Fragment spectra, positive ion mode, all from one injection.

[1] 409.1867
70.065 (5, C4H8N+), 144.081 (3), 146.060 (19, C9H8NO+), 159.092 (3), 188.071 (100, C11H10NO2+), 189.074 (6), 205.097 (27, C11H13N2O2+), 213.123 (11, C10H17N2O3+ (loss of C12H8N2O))
Assignment: Composition C22H25N4O4+; not identified further. Likely class: Indoles and derivatives. (p = 0.99). RT 0.8 min.
Chance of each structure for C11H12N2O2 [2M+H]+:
Tryptophan, NC(Cc1c[nH]c2ccccc12)C(=O)O 30%
something else 70%

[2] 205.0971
118.065 (9, C8H8N+ (loss of C3H5NO2)), 132.081 (4, C9H10N+ (loss of C2H3NO2)), 144.081 (12, C10H10N+ (loss of CH3NO2)), 146.060 (78, C9H8NO+ (loss of C2H5NO)), 147.064 (4), 159.092 (8, C10H11N2+ (loss of CH2O2)), 170.060 (4, C11H8NO+ (loss of H2O + NH3)), 188.071 (100, C11H10NO2+ (loss of NH3)), 189.074 (6)
Assignment: C11H12N2O2, seen as [M+H]+. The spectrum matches Tryptophan, NC(Cc1c[nH]c2ccccc12)C(=O)O (MSI level 2). The spectrum does not separate it from O=C(O)CNCc1c[nH]c2ccccc12. RT 0.8 min.

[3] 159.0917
55.935 (7), 72.081 (13), 72.937 (4), 86.096 (3), 90.948 (3), 97.008 (2), 106.992 (2), 113.964 (16), 114.091 (5), 115.054 (3), 117.057 (3), 118.065 (10, C8H8N+ (loss of C2H3N)), 118.086 (3), 125.003 (4), 125.961 (2), 128.951 (7), 130.065 (17, C9H8N+ (loss of CH3N)), 131.068 (2), 131.974 (8), 132.081 (72, C9H10N+ (loss of HCN)), 133.084 (3), 135.946 (3), 142.065 (11, C10H8N+ (loss of NH3)), 142.086 (2), 146.961 (5), 153.956 (3), 159.092 (100, C10H11N2+ (precursor))
Assignment: Composition C10H11N2+; not identified further. (p = 0.96). RT 0.8 min.

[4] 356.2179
70.065 (26, C4H8N+), 72.081 (6, C4H10N+), 84.081 (26, C5H10N+), 86.060 (5, C4H8NO+), 86.097 (12, C5H12N+), 98.060 (3, C5H8NO+), 98.097 (5, C6H12N+), 100.076 (3, C5H10NO+), 112.112 (6, C7H14N+), 116.070 (4, C5H10NO2+), 126.055 (3, C6H8NO2+), 129.102 (21, C6H13N2O+), 130.086 (2, C6H12NO2+), 138.055 (2, C7H8NO2+), 140.071 (17, C7H10NO2+), 142.086 (4, C7H12NO2+), 154.086 (6, C8H12NO2+), 166.050 (4, C8H8NO3+ (loss of C9H22N2O2)), 168.102 (20, C9H14NO2+ (loss of C8H16N2O3)), 169.134 (7, C9H17N2O+ (loss of C8H13NO4)), 170.081 (3, C8H12NO3+ (loss of C9H18N2O2)), 172.097 (11, C8H14NO3+ (loss of C9H16N2O2)), 183.113 (3, C9H15N2O2+ (loss of C8H15NO3)), 185.129 (3, C9H17N2O2+ (loss of C8H13NO3)), 188.071 (4, C11H10NO2+ (loss of C6H20N2O3)), 197.128 (3, C10H17N2O2+ (loss of C7H13NO3)), 201.124 (12, C9H17N2O3+ (loss of C8H13NO2)), 215.140 (12, C10H19N2O3+ (loss of C7H11NO2)), 229.155 (10, C11H21N2O3+ (loss of C6H9NO2)), 239.175 (3, C13H23N2O2+ (loss of C4H7NO3)), 242.186 (2, C12H24N3O2+ (loss of C5H6O3)), 244.060 (3), 256.202 (3, C13H26N3O2+ (loss of C4H4O3)), 262.072 (3), 280.080 (3), 356.218 (100, C17H30N3O5+ (precursor))
Assignment: Tentative composition C17H30N3O5+. (p = 0.53). RT 0.8 min.

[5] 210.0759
118.065 (7, C8H8N+ (loss of C2H4O4)), 120.081 (3), 146.060 (18, C9H8NO+ (loss of CH2O2 + H2O)), 148.076 (15, C9H10NO+ (loss of CH2O3)), 148.112 (26), 152.034 (2), 153.042 (34, C7H7NO3+•), 158.071 (3), 166.050 (2), 174.055 (46, C10H8NO2+ (loss of 2 H2O)), 175.059 (2), 175.123 (23), 192.066 (100, C10H10NO3+ (loss of H2O)), 193.069 (6), 210.076 (33, C10H12NO4+ (precursor))
Assignment: Likely formula C10H11NO4 ([M+H]+, ion C10H12NO4+). (p = 0.93). RT 0.8 min.
Chance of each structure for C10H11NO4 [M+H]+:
CC(=O)CNc1cc(C(=O)O)ccc1O 24%
something else 76%

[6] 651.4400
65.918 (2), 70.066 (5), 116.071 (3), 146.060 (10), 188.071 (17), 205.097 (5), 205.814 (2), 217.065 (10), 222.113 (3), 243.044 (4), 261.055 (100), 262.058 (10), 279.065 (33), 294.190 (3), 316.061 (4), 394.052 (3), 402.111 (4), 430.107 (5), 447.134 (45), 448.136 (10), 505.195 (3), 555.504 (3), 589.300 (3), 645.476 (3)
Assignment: Not annotated. RT 0.8 min.

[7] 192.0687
56.050 (32, C3H6N+ (loss of C4H8O3S)), 61.011 (19, C2H5S+ (loss of C5H9NO3)), 84.081 (2), 98.060 (63, C5H8NO+ (loss of C2H6O2S)), 102.055 (8, C4H8NO2+ (loss of C3H6OS)), 104.053 (100, C4H10NS+ (loss of C3H4O3)), 133.032 (36, C5H9O2S+ (loss of C2H5NO)), 144.066 (88, C6H10NO3+ (loss of CH4S)), 145.069 (2), 146.063 (19, C6H12NOS+ (loss of CH2O2)), 148.112 (3), 150.058 (49, C5H12NO2S+ (loss of C2H2O)), 192.066 (2)
Assignment: Putatively N-acetyl-dl-methionine (C7H13NO3S, [M+H]+): CSCCC(NC(C)=O)C(=O)O The spectrum does not separate it from CCCC(=O)NC(CS)C(=O)O. RT 0.9 min.

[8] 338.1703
70.065 (7, C4H8N+), 72.081 (23, C4H10N+), 74.024 (3), 84.081 (9, C5H10N+), 86.096 (9, C5H12N+), 120.081 (100, C8H10N+), 121.084 (5), 127.050 (5, C5H7N2O2+), 129.102 (30, C6H13N2O+), 130.065 (6, C9H8N+), 132.081 (4), 136.076 (11, C8H10NO+), 157.097 (6, C7H13N2O2+ (loss of C9H11NO3)), 158.082 (4), 165.055 (8, C9H9O3+ (loss of C7H15N3O2)), 166.087 (4, C9H12NO2+ (loss of C7H12N2O3)), 173.093 (5, C7H13N2O3+ (loss of C9H11NO2)), 182.081 (18, C9H12NO3+ (loss of C7H12N2O2)), 188.071 (9, C11H10NO2+ (loss of C5H14N2O3)), 189.102 (5, C11H13N2O+ (loss of C5H11NO4)), 191.118 (10, C11H15N2O+ (loss of C5H9NO4)), 211.096 (4), 212.103 (12, C9H14N3O3+ (loss of C7H10O2)), 218.081 (7, C12H12NO3+ (loss of C4H12N2O2)), 219.114 (5), 221.129 (13, C12H17N2O2+ (loss of C4H7NO3)), 223.108 (4, C11H15N2O3+ (loss of C5H9NO2)), 229.097 (8, C13H13N2O2+ (loss of C3H11NO3)), 235.108 (62, C12H15N2O3+ (loss of C4H9NO2)), 236.112 (4), 240.087 (21, C11H14NO5+ (loss of C5H10N2)), 263.102 (7, C13H15N2O4+ (loss of C3H9NO)), 302.103 (4), 319.130 (4), 320.119 (3), 338.171 (19, C16H24N3O5+ (precursor))
Assignment: Likely formula C16H23N3O5 ([M+H]+, ion C16H24N3O5+). (p = 0.75). RT 0.9 min.
Chance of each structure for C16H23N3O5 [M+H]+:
Gly-Val-Tyr, CC(C)C(NC(=O)CN)C(=O)NC(Cc1ccc(O)cc1)C(=O)O 19%
Phe-Ala-Thr, CC(NC(=O)C(N)Cc1ccccc1)C(=O)NC(C(=O)O)C(C)O 10%
Phe-Thr-Ala, CC(NC(=O)C(NC(=O)C(N)Cc1ccccc1)C(C)O)C(=O)O 7%
Ala-Phe-Thr, CC(N)C(=O)NC(Cc1ccccc1)C(=O)NC(C(=O)O)C(C)O 7%
Ala-Thr-Phe, CC(N)C(=O)NC(C(=O)NC(Cc1ccccc1)C(=O)O)C(C)O 4%
something else 53%

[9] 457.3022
70.065 (20, C4H8N+), 72.081 (8, C4H10N+), 81.033 (2), 84.045 (3), 84.081 (9, C5H10N+), 85.029 (3), 86.097 (50, C5H12N+), 87.044 (3), 87.100 (2), 96.044 (2), 97.028 (3), 116.071 (100, C5H10NO2+), 117.074 (3), 120.081 (3), 126.055 (4), 129.102 (4), 136.076 (2), 164.107 (8, C10H14NO+), 166.049 (2), 166.087 (2), 188.071 (2), 195.076 (3), 212.127 (2), 223.072 (6, C10H11N2O4+), 224.075 (3), 229.155 (85, C11H21N2O3+), 229.178 (3), 230.138 (5, C11H20NO4+), 230.158 (7), 260.092 (2), 276.123 (7), 294.134 (9), 373.176 (15), 421.199 (2)
Assignment: Composition C22H41N4O6+; not identified further. (p = 0.98). RT 0.9 min.

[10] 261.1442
58.066 (3), 60.081 (5), 84.045 (34, C4H6NO+ (loss of C7H15NO4)), 86.060 (3, C4H8NO+ (loss of C7H13NO4)), 86.097 (100, C5H12N+ (loss of C6H9NO5)), 87.100 (3), 100.076 (4), 130.050 (14, C5H8NO3+ (loss of C6H13NO2)), 132.102 (66, C6H14NO2+ (loss of C5H7NO3)), 133.105 (2), 142.050 (4, C6H8NO3+ (loss of C5H13NO2)), 144.081 (2), 159.092 (2), 169.086 (2, C9H13O3+ (loss of C2H8N2O2)), 198.112 (15, C10H16NO3+ (loss of CH5NO2)), 215.176 (7), 244.118 (12, C11H18NO5+ (loss of NH3)), 245.092 (3), 261.145 (12, C11H21N2O5+ (precursor))
Assignment: [M+H]+, C11H20N2O5, CC(C)CC(NC(=O)CCC(N)C(=O)O)C(=O)O, gamma-Glutamylleucine [level 2] Isomers are not excluded. Class: Carboxylic acids and derivatives. RT 0.9 min.

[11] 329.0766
70.064 (6), 72.080 (3), 84.080 (3), 86.095 (6), 116.071 (7), 166.050 (9, C8H8NO3+ (loss of C8H5NO3)), 186.124 (3), 293.055 (23, C16H9N2O4+ (loss of 2 H2O)), 294.059 (2), 311.066 (100, C16H11N2O5+ (loss of H2O)), 312.069 (10), 329.077 (29, C16H13N2O6+ (precursor))
Assignment: Likely formula C16H12N2O6 ([M+H]+, ion C16H13N2O6+). (p = 0.91). RT 0.9 min.
Chance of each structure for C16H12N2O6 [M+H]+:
Actinocin, Cc1c2oc3c(C)ccc(C(=O)O)c3nc-2c(C(=O)O)c(N)c1=O 21%
O=C(O)c1cc(N=CC=Nc2ccc(O)c(C(=O)O)c2)ccc1O 11%
O=C(O)c1cccc(N=CC=Nc2cccc(C(=O)O)c2O)c1O 7%
O=C(O)c1cc(C=NN=Cc2ccc(O)c(C(=O)O)c2)ccc1O 6%
something else 55%

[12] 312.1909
55.055 (2), 56.050 (3), 70.065 (89, C4H8N+), 71.069 (2), 72.081 (30, C4H10N+), 74.060 (3), 84.081 (6), 86.096 (5), 98.060 (5), 110.071 (3), 116.071 (22, C5H10NO2+ (loss of C10H16N2O2)), 120.081 (9), 126.055 (5), 129.102 (4), 132.081 (4), 136.075 (2), 141.102 (6), 145.073 (2), 153.042 (3), 169.097 (3), 169.134 (41, C9H17N2O+ (loss of C6H9NO3)), 175.087 (3), 197.129 (45, C10H17N2O2+ (loss of C5H9NO2)), 198.131 (2), 213.123 (100, C10H17N2O3+ (loss of C5H9NO)), 214.127 (7), 248.128 (9), 249.123 (5), 276.123 (8), 294.060 (2), 294.133 (13), 312.191 (12, C15H26N3O4+ (precursor))
Assignment: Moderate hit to Val-pro-pro, CC(C)C(N)C(=O)N1CCCC1C(=O)N1CCCC1C(=O)O; C15H25N3O4 as [M+H]+. The formula is firmer than the structure. Class: Polypeptides. RT 0.9 min.

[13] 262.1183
58.066 (3), 60.081 (5), 72.081 (2), 74.024 (6, C2H4NO2+ (loss of C11H12N2O)), 84.045 (16), 86.097 (55), 87.100 (5), 100.076 (5), 130.050 (7), 130.065 (15, C9H8N+ (loss of C4H8N2O3)), 132.081 (29, C9H10N+ (loss of C4H6N2O3)), 132.102 (31), 133.105 (4), 142.065 (2, C10H8N+ (loss of C3H8N2O3)), 144.081 (82, C10H10N+ (loss of C3H6N2O3)), 145.084 (4), 159.092 (85, C10H11N2+ (loss of C3H5NO3)), 160.095 (5), 170.060 (38, C11H8NO+ (loss of C2H8N2O2)), 188.071 (3), 198.112 (6), 203.082 (21, C11H11N2O2+ (loss of C2H5NO)), 215.176 (7), 216.124 (3), 244.119 (6), 245.092 (100, C13H13N2O3+ (loss of NH3)), 246.095 (7), 262.120 (6, C13H16N3O3+ (precursor))
Assignment: C13H15N3O3, [M+H]+: Trp-gly or an isomer (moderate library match). NC(Cc1c[nH]c2ccccc12)C(=O)NCC(=O)O. RT 1.0 min.

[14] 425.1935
70.065 (43, C4H8N+), 72.081 (19, C4H10N+), 81.034 (19, C5H5O+), 84.044 (4, C4H6NO+), 84.081 (11, C5H10N+), 85.029 (2), 86.097 (16, C5H12N+), 97.029 (2), 110.071 (2), 111.044 (7, C6H7O2+), 116.071 (10, C5H10NO2+), 120.081 (31, C8H10N+), 129.102 (6, C6H13N2O+), 136.076 (9, C8H10NO+), 152.070 (2), 164.107 (5, C10H14NO+), 166.086 (5, C9H12NO2+), 178.086 (7, C10H12NO2+), 196.097 (22, C10H14NO3+), 208.059 (4, C10H10NO4+), 214.108 (19, C10H16NO4+), 229.154 (3), 231.170 (4, C11H23N2O3+ (loss of C9H6O5)), 232.059 (2), 232.118 (8, C10H18NO5+ (loss of C10H11NO3)), 246.077 (2), 249.123 (5, C13H17N2O3+ (loss of C7H12O5)), 263.139 (19, C14H19N2O3+ (loss of C6H10O5)), 292.117 (2), 341.151 (8, C19H21N2O4+ (loss of CH8O4)), 371.161 (5, C20H23N2O5+ (loss of 3 H2O)), 389.171 (100, C20H25N2O6+ (loss of 2 H2O)), 390.175 (11), 407.183 (17), 408.182 (4)
Assignment: Likely formula C20H28N2O8 ([M+H]+, ion C20H29N2O8+). Likely class: Carboxylic acids and derivatives. (p = 0.97). RT 1.0 min.
Chance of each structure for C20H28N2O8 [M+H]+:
O=C(O)C(Cc1ccccc1)NC(=O)C1CCCN1CC(=O)C(O)C(O)C(O)CO (in silico) 10%
O=C(O)C(Cc1ccccc1)NC(=O)C1CCCN1CC1(O)OC(CO)C(O)C1O (in silico) 9%
something else 81%

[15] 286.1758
69.070 (2), 70.065 (100, C4H8N+), 71.069 (3), 72.081 (18, C4H10N+), 84.045 (3), 84.081 (19, C5H10N+), 85.040 (8, C3H5N2O+), 86.097 (57, C5H12N+), 110.071 (6, C5H8N3+ (loss of C8H16O4)), 113.035 (12, C4H5N2O2+ (loss of C9H19NO2)), 113.107 (3), 116.071 (35, C5H10NO2+ (loss of C8H14N2O2)), 122.027 (3), 123.044 (6, C7H7O2+ (loss of C6H17N3O2)), 127.087 (67, C6H11N2O+ (loss of C7H13NO3)), 129.102 (11, C6H13N2O+ (loss of C7H11NO3)), 130.086 (3), 132.102 (2), 134.060 (2), 136.062 (10, C7H8N2O+•), 140.071 (3), 141.102 (13, C7H13N2O+ (loss of C6H11NO3)), 147.113 (3), 152.071 (12, C8H10NO2+ (loss of C5H14N2O2)), 155.081 (40, C7H11N2O2+ (loss of C6H13NO2)), 165.054 (2), 169.097 (37, C8H13N2O2+ (loss of C5H11NO2)), 173.092 (26, C7H13N2O3+ (loss of C6H11NO)), 178.050 (3), 181.049 (3), 201.123 (8, C9H17N2O3+ (loss of C4H7NO)), 211.108 (62, C10H15N2O3+ (loss of C3H9NO)), 217.016 (3), 229.155 (11, C11H21N2O3+ (loss of C2H3NO)), 268.080 (2), 286.176 (10, C13H24N3O4+ (precursor))
Assignment: Likely formula C13H23N3O4 ([M+H]+, ion C13H24N3O4+). (p = 0.94). RT 1.0 min.
Chance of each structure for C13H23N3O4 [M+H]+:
Gly-Pro-Ile, CCC(C)C(NC(=O)C1CCCN1C(=O)CN)C(=O)O 15%
Gly-Pro-Leu, CC(C)CC(NC(=O)C1CCCN1C(=O)CN)C(=O)O 10%
something else 75%

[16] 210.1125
69.070 (4, C5H9+ (loss of C6H7NO3)), 70.065 (21, C4H8N+ (loss of C7H8O3)), 71.049 (2), 72.081 (3, C4H10N+ (loss of C7H6O3)), 73.065 (2, C4H9O+ (loss of C7H7NO2)), 82.065 (2, C5H8N+ (loss of C6H8O3)), 84.081 (11, C5H10N+ (loss of C6H6O3)), 86.096 (12, C5H12N+ (loss of C6H4O3)), 87.044 (7, C4H7O2+ (loss of C7H9NO)), 96.044 (50, C5H6NO+ (loss of C6H10O2)), 100.075 (2, C5H10NO+ (loss of C6H6O2)), 105.034 (18, C7H5O+ (loss of C4H11NO2)), 110.071 (2), 112.087 (2), 120.081 (20, C8H10N+ (loss of C3H6O3)), 121.084 (3), 130.065 (6, C9H8N+ (loss of C2H8O3)), 139.982 (2), 140.034 (2, C6H6NO3+ (loss of C5H10)), 140.108 (2, C8H14NO+ (loss of C3H2O2)), 141.102 (2), 144.961 (3), 149.060 (2, C9H9O2+ (loss of C2H7NO)), 151.040 (2, C8H7O3+ (loss of C3H9N)), 152.071 (2, C8H10NO2+ (loss of C3H6O)), 164.070 (3, C9H10NO2+ (loss of C2H6O)), 164.107 (8, C10H14NO+ (loss of CH2O2)), 168.102 (3, C9H14NO2+ (loss of C2H2O)), 175.122 (3), 180.064 (9), 182.118 (2), 187.008 (9), 192.065 (8), 192.101 (14, C11H14NO2+ (loss of H2O)), 195.113 (3), 210.113 (100, C11H16NO3+ (precursor))
Assignment: Composition C11H16NO3+; not identified further. (p = 0.98). RT 1.0 min.

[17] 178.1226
56.066 (2), 56.965 (3), 58.066 (18, C3H8N+ (loss of C8H8O)), 69.070 (2, C5H9+ (loss of C6H7NO)), 70.065 (8, C4H8N+ (loss of C7H8O)), 73.029 (7), 84.081 (16, C5H10N+ (loss of C6H6O)), 84.938 (2), 86.096 (13, C5H12N+ (loss of C6H4O)), 88.021 (14), 91.054 (13, C7H7+ (loss of C4H9NO)), 96.938 (3), 102.948 (3), 114.947 (3), 115.979 (2), 118.942 (2), 119.049 (52, C8H7O+ (loss of C3H9N)), 120.081 (3, C8H10N+ (loss of C3H6O)), 126.971 (2), 128.952 (2), 129.102 (2), 131.974 (9), 136.075 (12, C8H10NO+ (loss of C3H6)), 137.965 (3), 141.959 (3), 149.985 (3), 152.808 (2), 154.941 (3), 155.975 (29), 155.997 (2), 159.969 (2), 161.060 (2), 172.952 (9), 178.122 (100, C11H16NO+ (precursor))
Assignment: Composition C11H16NO+; not identified further. (p = 0.98). RT 1.0 min.
Chance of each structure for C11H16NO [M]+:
trimethyl-(4-methylbenzoyl)azanium, Cc1ccc(C(=O)[N+](C)(C)C)cc1 14%
something else 86%

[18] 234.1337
55.055 (3), 70.029 (3), 70.065 (6, C4H8N+ (loss of C6H12O5)), 71.086 (3), 72.045 (6, C3H6NO+ (loss of C7H14O4)), 72.081 (10, C4H10N+ (loss of C6H10O5)), 74.060 (12, C3H8NO+ (loss of C7H12O4)), 81.070 (5, C6H9+ (loss of C4H11NO5)), 83.086 (3), 84.081 (6, C5H10N+ (loss of C5H10O5)), 84.960 (3), 86.096 (8, C5H12N+ (loss of C5H8O5)), 90.055 (100, C3H8NO2+ (loss of C7H12O3)), 98.024 (5, C4H4NO2+ (loss of C6H16O3)), 99.080 (9, C6H11O+ (loss of C4H9NO4)), 109.065 (16, C7H9O+ (loss of C3H11NO4)), 116.034 (12, C4H6NO3+ (loss of C6H14O2)), 117.090 (2), 120.081 (2), 132.102 (4), 138.091 (13, C8H12NO+ (loss of C2H8O4)), 156.102 (5, C8H14NO2+ (loss of C2H6O3)), 180.102 (2), 188.071 (6), 198.112 (32, C10H16NO3+ (loss of 2 H2O)), 210.951 (3), 215.081 (3), 216.065 (5), 216.123 (24, C10H18NO4+ (loss of H2O)), 234.134 (28, C10H20NO5+ (precursor))
Assignment: Likely formula C10H19NO5 ([M+H]+, ion C10H20NO5+). (p = 0.97). RT 1.0 min.
Chance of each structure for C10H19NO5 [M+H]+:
CC(O)C(C)(C)C(O)C(=O)NCCC(=O)O 20%
CCC(C)(CO)C(O)C(=O)NCCC(=O)O (in silico) 10%
CC(C)(CCO)C(O)C(=O)NCCC(=O)O 3%
something else 67%

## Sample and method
Source: Homo sapiens
MS platform: Q Exactive
Preparation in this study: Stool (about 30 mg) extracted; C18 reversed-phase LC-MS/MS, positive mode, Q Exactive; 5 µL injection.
Clinical group: inflammatory bowel disease
Material: feces
Method: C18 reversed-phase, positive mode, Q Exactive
Data set: SEED - Hyperbaric
Tags: stool
Accession: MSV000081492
